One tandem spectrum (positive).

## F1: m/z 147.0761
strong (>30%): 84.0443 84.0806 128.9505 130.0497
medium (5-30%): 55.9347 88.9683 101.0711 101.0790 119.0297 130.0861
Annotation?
Ion formula C5H11N2O3+; adduct and structure open. It comes off at 104 s.
Ranked candidates for C5H10N2O3 [M+H]+: Glutamine, NC(=O)CCC(N)C(=O)O, p=0.49 | none of these, p=0.51

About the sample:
Source: Homo sapiens
Material: serum
Method: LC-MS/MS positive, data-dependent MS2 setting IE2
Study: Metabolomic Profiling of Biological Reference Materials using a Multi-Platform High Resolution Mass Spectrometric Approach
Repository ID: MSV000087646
